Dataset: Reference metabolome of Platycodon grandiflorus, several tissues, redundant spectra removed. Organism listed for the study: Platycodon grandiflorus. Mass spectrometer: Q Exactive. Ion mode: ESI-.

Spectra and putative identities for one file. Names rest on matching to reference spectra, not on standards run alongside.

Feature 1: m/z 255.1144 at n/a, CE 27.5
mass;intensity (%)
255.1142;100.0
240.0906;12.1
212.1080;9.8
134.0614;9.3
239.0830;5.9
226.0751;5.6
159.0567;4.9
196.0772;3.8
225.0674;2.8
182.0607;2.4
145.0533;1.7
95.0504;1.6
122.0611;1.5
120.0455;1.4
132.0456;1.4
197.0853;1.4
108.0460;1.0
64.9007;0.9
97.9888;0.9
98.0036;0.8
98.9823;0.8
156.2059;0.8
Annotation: Ion C15H15N2O2-, likely [M-H]- of C15H16N2O2; structure open. (p = 0.98).
Peak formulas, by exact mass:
  95.0504 C6H7O-
  108.0460 C6H6NO-
  120.0455 C7H6NO-
  122.0611 C7H8NO-
  132.0456 C8H6NO-
  134.0614 C8H8NO-
  145.0533 C9H7NO-•
  159.0567 C9H7N2O- (C6H8O lost)
  182.0607 C12H8NO- (C3H7NO lost)
  196.0772 C13H10NO- (C2H5NO lost)
  197.0853 C13H11NO-•
  212.1080 C14H14NO- (HNCO lost)
  225.0674 C13H9N2O2- (C2H6 lost)
  226.0751 C13H10N2O2-•
  239.0830 C14H11N2O2- (CH4 lost)
  240.0906 C14H12N2O2-•
  255.1142 C15H15N2O2- precursor

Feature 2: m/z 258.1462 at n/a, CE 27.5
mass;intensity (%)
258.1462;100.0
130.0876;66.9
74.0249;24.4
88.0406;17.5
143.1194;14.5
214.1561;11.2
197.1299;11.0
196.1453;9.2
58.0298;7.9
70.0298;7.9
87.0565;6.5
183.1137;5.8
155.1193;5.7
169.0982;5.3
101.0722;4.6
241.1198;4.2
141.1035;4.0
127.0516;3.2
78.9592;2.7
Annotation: Ion C11H20N3O4-, likely [M-H]- of C11H21N3O4; structure open. Likely class: Carboxylic acids and derivatives. (p = 0.94).
Peak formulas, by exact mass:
  58.0298 C2H4NO-
  70.0298 C3H4NO-
  74.0249 C2H4NO2-
  87.0565 C3H7N2O-
  88.0406 C3H6NO2-
  101.0722 C4H9N2O-
  127.0516 C5H7N2O2-
  130.0876 C6H12NO2-
  141.1035 C7H13N2O-
  143.1194 C7H15N2O-
  155.1193 C8H15N2O-
  169.0982 C8H13N2O2- (C3H7NO2 lost)
  183.1137 C9H15N2O2- (C2H5NO2 lost)
  196.1453 C10H18N3O- (CH2O3 lost)
  197.1299 C10H17N2O2- (CH3NO2 lost)
  214.1561 C10H20N3O2- (CO2 lost)
  241.1198 C11H17N2O4- (NH3 lost)
  258.1462 C11H20N3O4- precursor

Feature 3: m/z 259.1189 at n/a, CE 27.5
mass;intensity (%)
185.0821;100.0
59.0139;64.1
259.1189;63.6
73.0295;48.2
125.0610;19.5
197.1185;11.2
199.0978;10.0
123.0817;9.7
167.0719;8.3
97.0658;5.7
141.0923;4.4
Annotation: The ion is C12H19O6-. (p = 1.00).
Peak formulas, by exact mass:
  59.0139 C2H3O2-
  73.0295 C3H5O2-
  97.0658 C6H9O-
  123.0817 C8H11O-
  125.0610 C7H9O2-
  141.0923 C8H13O2-
  167.0719 C9H11O3- (C3H8O3 lost)
  185.0821 C9H13O4- (C3H6O2 lost)
  197.1185 C11H17O3- (CH2O3 lost)
  199.0978 C10H15O4- (C2H4O2 lost)
  259.1189 C12H19O6- precursor

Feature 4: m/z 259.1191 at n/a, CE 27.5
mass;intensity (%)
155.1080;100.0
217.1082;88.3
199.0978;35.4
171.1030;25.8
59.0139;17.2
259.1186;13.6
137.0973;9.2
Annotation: The ion is C12H19O6-. (p = 1.00).
Peak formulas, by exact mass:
  59.0139 C2H3O2-
  137.0973 C9H13O-
  155.1080 C9H15O2-
  171.1030 C9H15O3- (C3H4O3 lost)
  199.0978 C10H15O4- (C2H4O2 lost)
  217.1082 C10H17O5- (C2H2O lost)
  259.1186 C12H19O6- precursor

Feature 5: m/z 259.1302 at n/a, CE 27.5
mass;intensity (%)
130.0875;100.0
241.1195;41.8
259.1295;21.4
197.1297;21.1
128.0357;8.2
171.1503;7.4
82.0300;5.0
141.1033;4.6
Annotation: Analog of 2-(3-carboxypropanoylamino)-3-methylpentanoic acid (CCC(C)C(NC(=O)CCC(=O)O)C(=O)O); mass difference +29.0265, +CH3N. So [M-H]- of C11H20N2O5. The link is tentative.
Peak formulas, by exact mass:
  82.0300 C4H4NO-
  128.0357 C5H6NO3-
  130.0875 C6H12NO2-
  171.1503 C9H19N2O- (C2O4 lost)
  197.1297 C10H17N2O2- (CH2O3 lost)
  241.1195 C11H17N2O4- (H2O lost)
  259.1295 C11H19N2O5- precursor

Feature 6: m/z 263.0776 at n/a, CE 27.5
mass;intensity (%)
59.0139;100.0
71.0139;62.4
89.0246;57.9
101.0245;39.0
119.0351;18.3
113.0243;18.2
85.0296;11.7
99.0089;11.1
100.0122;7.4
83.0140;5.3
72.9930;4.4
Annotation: Ion C10H15O8-, likely [M-H]- of C10H16O8; structure open. (p = 0.87).
Peak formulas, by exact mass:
  59.0139 C2H3O2-
  71.0139 C3H3O2-
  72.9930 C2HO3-
  83.0140 C4H3O2-
  85.0296 C4H5O2-
  89.0246 C3H5O3-
  99.0089 C4H3O3-
  101.0245 C4H5O3-
  113.0243 C5H5O3-
  119.0351 C4H7O4-
Chance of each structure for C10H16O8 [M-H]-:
  0.17 Kinsenoside, O=C1CC(OC2OC(CO)C(O)C(O)C2O)CO1
  0.83 not listed

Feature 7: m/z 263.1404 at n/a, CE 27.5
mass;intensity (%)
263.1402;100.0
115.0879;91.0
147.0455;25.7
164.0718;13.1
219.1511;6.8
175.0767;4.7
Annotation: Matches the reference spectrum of Valylphenylalanine. Formula C14H20N2O3, ion [M-H]-, structure CC(C)C(N)C(=O)NC(Cc1ccccc1)C(=O)O.
Peak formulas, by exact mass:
  115.0879 C5H11N2O- (*NC(=O)C(N)C(C)C)
  147.0455 C9H7O2- (*C(Cc1ccccc1)C(=O)O)
  164.0718 C9H10NO2- (*NC(Cc1ccccc1)C(=O)O)
  219.1511 C13H19N2O- (CO2 lost)
  263.1402 C14H19N2O3- precursor

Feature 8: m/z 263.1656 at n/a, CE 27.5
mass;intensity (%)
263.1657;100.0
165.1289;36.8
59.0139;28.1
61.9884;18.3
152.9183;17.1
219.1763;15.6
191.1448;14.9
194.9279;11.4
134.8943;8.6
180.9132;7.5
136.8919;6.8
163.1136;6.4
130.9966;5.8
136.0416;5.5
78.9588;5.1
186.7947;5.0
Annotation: The ion is C16H23O3-. (p = 0.93).
Peak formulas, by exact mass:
  59.0139 C2H3O2-
  163.1136 C11H15O-
  165.1289 C11H17O- (C5H6O2 lost)
  191.1448 C13H19O- (C3H4O2 lost)
  219.1763 C15H23O- (CO2 lost)
  263.1657 C16H23O3- precursor

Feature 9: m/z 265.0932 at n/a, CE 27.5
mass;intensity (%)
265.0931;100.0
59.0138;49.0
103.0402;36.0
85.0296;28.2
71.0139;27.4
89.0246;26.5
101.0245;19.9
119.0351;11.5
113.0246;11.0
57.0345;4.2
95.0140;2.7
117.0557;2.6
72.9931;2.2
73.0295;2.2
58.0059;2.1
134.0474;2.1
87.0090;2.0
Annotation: Ion C10H17O8-, likely [M-H]- of C10H18O8; structure open. Likely class: Organooxygen compounds. (p = 0.99).
Peak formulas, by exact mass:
  57.0345 C3H5O-
  59.0138 C2H3O2-
  71.0139 C3H3O2-
  72.9931 C2HO3-
  73.0295 C3H5O2-
  85.0296 C4H5O2-
  87.0090 C3H3O3-
  89.0246 C3H5O3-
  95.0140 C5H3O2-
  101.0245 C4H5O3-
  103.0402 C4H7O3-
  113.0246 C5H5O3-
  117.0557 C5H9O3-
  119.0351 C4H7O4-
  265.0931 C10H17O8- precursor
Chance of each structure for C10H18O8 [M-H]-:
  0.23 CC(C)(OC1OC(CO)C(O)C(O)C1O)C(=O)O
  0.77 not listed

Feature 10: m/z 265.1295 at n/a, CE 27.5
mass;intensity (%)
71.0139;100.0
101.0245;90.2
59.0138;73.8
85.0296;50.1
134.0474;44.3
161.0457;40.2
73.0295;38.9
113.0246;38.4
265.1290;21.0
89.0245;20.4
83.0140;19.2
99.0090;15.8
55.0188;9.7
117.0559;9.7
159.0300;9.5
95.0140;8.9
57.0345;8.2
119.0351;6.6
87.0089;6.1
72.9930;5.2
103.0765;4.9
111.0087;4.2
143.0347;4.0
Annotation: Ion C11H21O7-, likely [M-H]- of C11H22O7; structure open. Likely class: Fatty Acyls. (p = 0.98).
Peak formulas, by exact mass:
  55.0188 C3H3O-
  57.0345 C3H5O-
  59.0138 C2H3O2-
  71.0139 C3H3O2-
  72.9930 C2HO3-
  73.0295 C3H5O2-
  83.0140 C4H3O2-
  85.0296 C4H5O2-
  87.0089 C3H3O3-
  89.0245 C3H5O3-
  95.0140 C5H3O2-
  99.0090 C4H3O3-
  101.0245 C4H5O3-
  103.0765 C5H11O2-
  111.0087 C5H3O3-
  113.0246 C5H5O3-
  117.0559 C5H9O3-
  119.0351 C4H7O4-
  143.0347 C6H7O4-
  161.0457 C6H9O5-
  265.1290 C11H21O7- precursor

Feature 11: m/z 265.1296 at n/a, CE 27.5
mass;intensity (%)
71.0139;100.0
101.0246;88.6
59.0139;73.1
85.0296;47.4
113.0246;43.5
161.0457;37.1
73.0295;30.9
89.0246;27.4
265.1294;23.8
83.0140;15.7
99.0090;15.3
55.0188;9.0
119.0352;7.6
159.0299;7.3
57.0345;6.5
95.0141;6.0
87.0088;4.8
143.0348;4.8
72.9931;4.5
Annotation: The ion is C11H21O7-. Likely class: Fatty Acyls. (p = 1.00).
Peak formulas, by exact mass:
  55.0188 C3H3O-
  57.0345 C3H5O-
  59.0139 C2H3O2-
  71.0139 C3H3O2-
  72.9931 C2HO3-
  73.0295 C3H5O2-
  83.0140 C4H3O2-
  85.0296 C4H5O2-
  87.0088 C3H3O3-
  89.0246 C3H5O3-
  95.0141 C5H3O2-
  99.0090 C4H3O3-
  101.0246 C4H5O3-
  113.0246 C5H5O3-
  119.0352 C4H7O4-
  143.0348 C6H7O4-
  161.0457 C6H9O5-
  265.1294 C11H21O7- precursor

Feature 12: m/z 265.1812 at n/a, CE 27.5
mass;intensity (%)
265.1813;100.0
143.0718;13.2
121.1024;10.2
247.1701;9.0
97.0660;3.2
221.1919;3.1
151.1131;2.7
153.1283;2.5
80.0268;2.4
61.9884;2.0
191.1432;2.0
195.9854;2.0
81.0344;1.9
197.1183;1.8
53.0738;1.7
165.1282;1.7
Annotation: The ion is C16H25O3-. Likely class: Fatty Acyls. (p = 1.00).
Peak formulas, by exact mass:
  80.0268 C5H4O-•
  81.0344 C5H5O-
  97.0660 C6H9O-
  121.1024 C9H13-
  143.0718 C7H11O3-
  151.1131 C10H15O-
  153.1283 C10H17O-
  165.1282 C11H17O-
  197.1183 C11H17O3- (C5H8 lost)
  221.1919 C15H25O- (CO2 lost)
  247.1701 C16H23O2- (H2O lost)
  265.1813 C16H25O3- precursor

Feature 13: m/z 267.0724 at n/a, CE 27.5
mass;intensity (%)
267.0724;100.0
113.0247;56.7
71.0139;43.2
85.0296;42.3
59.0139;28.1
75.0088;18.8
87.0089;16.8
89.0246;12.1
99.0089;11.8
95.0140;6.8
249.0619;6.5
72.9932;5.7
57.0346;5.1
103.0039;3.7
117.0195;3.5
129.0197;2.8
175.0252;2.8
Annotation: Ion C9H15O9-, likely [M-H]- of C9H16O9; structure open. (p = 0.99).
Peak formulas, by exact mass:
  57.0346 C3H5O-
  59.0139 C2H3O2-
  71.0139 C3H3O2-
  72.9932 C2HO3-
  75.0088 C2H3O3-
  85.0296 C4H5O2-
  87.0089 C3H3O3-
  89.0246 C3H5O3-
  95.0140 C5H3O2-
  99.0089 C4H3O3-
  103.0039 C3H3O4-
  113.0247 C5H5O3-
  117.0195 C4H5O4-
  129.0197 C5H5O4-
  175.0252 C6H7O6- (C3H8O3 lost)
  249.0619 C9H13O8- (H2O lost)
  267.0724 C9H15O9- precursor
Chance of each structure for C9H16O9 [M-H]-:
  0.06 O=C(O)C1OC(OCC(O)CO)C(O)C(O)C1O (in silico)
  0.05 O=C(O)C1OC(C(O)C(O)CO)C(O)C(O)C1O
  0.04 O=C(O)C1OC(OC(CO)CO)C(O)C(O)C1O (in silico)
  0.85 not listed

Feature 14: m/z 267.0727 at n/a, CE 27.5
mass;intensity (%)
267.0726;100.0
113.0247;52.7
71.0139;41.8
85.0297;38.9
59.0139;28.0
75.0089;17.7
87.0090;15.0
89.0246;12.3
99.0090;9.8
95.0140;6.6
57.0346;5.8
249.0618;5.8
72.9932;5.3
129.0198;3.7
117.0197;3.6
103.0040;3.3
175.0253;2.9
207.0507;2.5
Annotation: Ion C9H15O9-, likely [M-H]- of C9H16O9; structure open. (p = 0.99).
Peak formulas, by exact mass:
  57.0346 C3H5O-
  59.0139 C2H3O2-
  71.0139 C3H3O2-
  72.9932 C2HO3-
  75.0089 C2H3O3-
  85.0297 C4H5O2-
  87.0090 C3H3O3-
  89.0246 C3H5O3-
  95.0140 C5H3O2-
  99.0090 C4H3O3-
  103.0040 C3H3O4-
  113.0247 C5H5O3-
  117.0197 C4H5O4-
  129.0198 C5H5O4-
  175.0253 C6H7O6- (C3H8O3 lost)
  207.0507 C7H11O7- (C2H4O2 lost)
  249.0618 C9H13O8- (H2O lost)
  267.0726 C9H15O9- precursor
Chance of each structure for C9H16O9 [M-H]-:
  0.06 O=C(O)C1OC(OCC(O)CO)C(O)C(O)C1O (in silico)
  0.05 O=C(O)C1OC(C(O)C(O)CO)C(O)C(O)C1O
  0.04 O=C(O)C1OC(OC(CO)CO)C(O)C(O)C1O (in silico)
  0.85 not listed

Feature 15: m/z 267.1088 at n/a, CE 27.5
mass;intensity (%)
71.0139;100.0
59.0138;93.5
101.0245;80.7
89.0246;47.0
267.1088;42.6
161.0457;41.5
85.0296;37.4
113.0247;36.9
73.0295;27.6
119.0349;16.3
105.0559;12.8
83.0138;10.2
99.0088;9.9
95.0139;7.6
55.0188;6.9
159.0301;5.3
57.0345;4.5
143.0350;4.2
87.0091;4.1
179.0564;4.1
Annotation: The ion is C10H19O8-. (p = 1.00).
Peak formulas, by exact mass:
  55.0188 C3H3O-
  57.0345 C3H5O-
  59.0138 C2H3O2-
  71.0139 C3H3O2-
  73.0295 C3H5O2-
  83.0138 C4H3O2-
  85.0296 C4H5O2-
  87.0091 C3H3O3-
  89.0246 C3H5O3-
  95.0139 C5H3O2-
  99.0088 C4H3O3-
  101.0245 C4H5O3-
  105.0559 C4H9O3-
  113.0247 C5H5O3-
  119.0349 C4H7O4-
  143.0350 C6H7O4-
  161.0457 C6H9O5-
  179.0564 C6H11O6- (C4H8O2 lost)
  267.1088 C10H19O8- precursor

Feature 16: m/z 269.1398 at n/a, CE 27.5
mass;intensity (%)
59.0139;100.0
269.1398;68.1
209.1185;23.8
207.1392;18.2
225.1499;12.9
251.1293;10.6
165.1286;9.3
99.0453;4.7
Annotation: The ion is C14H21O5-. (p = 1.00).
Peak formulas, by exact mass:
  59.0139 C2H3O2-
  99.0453 C5H7O2-
  165.1286 C11H17O-
  207.1392 C13H19O2- (CH2O3 lost)
  209.1185 C12H17O3- (C2H4O2 lost)
  225.1499 C13H21O3- (CO2 lost)
  251.1293 C14H19O4- (H2O lost)
  269.1398 C14H21O5- precursor

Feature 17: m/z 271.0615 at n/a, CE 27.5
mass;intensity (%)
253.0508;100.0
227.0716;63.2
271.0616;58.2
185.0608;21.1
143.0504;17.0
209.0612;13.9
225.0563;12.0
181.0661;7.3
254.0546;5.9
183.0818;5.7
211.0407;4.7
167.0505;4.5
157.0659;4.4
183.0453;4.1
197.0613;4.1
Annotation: Level 2: Thunberginol c | C15H12O5 | [M-H]- | c1cc(C2Cc3cc(O)cc(O)c3C(=O)O2)ccc1O. Class: Benzene and substituted derivatives.
Peak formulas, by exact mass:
  143.0504 C10H7O-
  157.0659 C11H9O-
  167.0505 C12H7O-
  181.0661 C13H9O- (C2H2O4 lost)
  183.0453 C12H7O2- (C3H4O3 lost)
  183.0818 C13H11O- (C2O4 lost)
  185.0608 C12H9O2- (C3H2O3 lost)
  197.0613 C13H9O2- (C2H2O3 lost)
  209.0612 C14H9O2- (CH2O3 lost)
  211.0407 C13H7O3- (C2H4O2 lost)
  225.0563 C14H9O3- (CH2O2 lost)
  227.0716 C14H11O3- (CO2 lost)
  253.0508 C15H9O4- (H2O lost)
  271.0616 C15H11O5- precursor

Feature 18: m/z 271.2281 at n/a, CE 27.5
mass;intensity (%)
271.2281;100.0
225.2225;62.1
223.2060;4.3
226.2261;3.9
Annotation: The ion is C16H31O3-. (p = 1.00).
Peak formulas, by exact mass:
  225.2225 C15H29O- (CH2O2 lost)
  271.2281 C16H31O3- precursor

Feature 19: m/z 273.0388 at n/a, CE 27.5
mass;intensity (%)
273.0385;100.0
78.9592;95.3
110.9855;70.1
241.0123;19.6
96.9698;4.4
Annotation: Ion C7H14O9P-, likely [M-H]- of C7H15O9P; structure open. (p = 1.00).
Peak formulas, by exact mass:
  78.9592 O3P-
  96.9698 H2O4P-
  110.9855 CH4O4P-
  241.0123 C6H10O8P- (CH4O lost)
  273.0385 C7H14O9P- precursor
Chance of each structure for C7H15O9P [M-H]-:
  0.47 COP(=O)(O)OC1C(O)C(O)C(O)C(O)C1O
  0.13 COP(=O)(O)OC1OC(CO)C(O)C(O)C1O
  0.04 COP(=O)(O)OCC1OC(O)C(O)C(O)C1O
  0.36 not listed

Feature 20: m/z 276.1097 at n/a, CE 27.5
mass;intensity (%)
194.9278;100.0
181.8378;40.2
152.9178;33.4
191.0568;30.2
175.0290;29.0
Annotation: Unassigned.
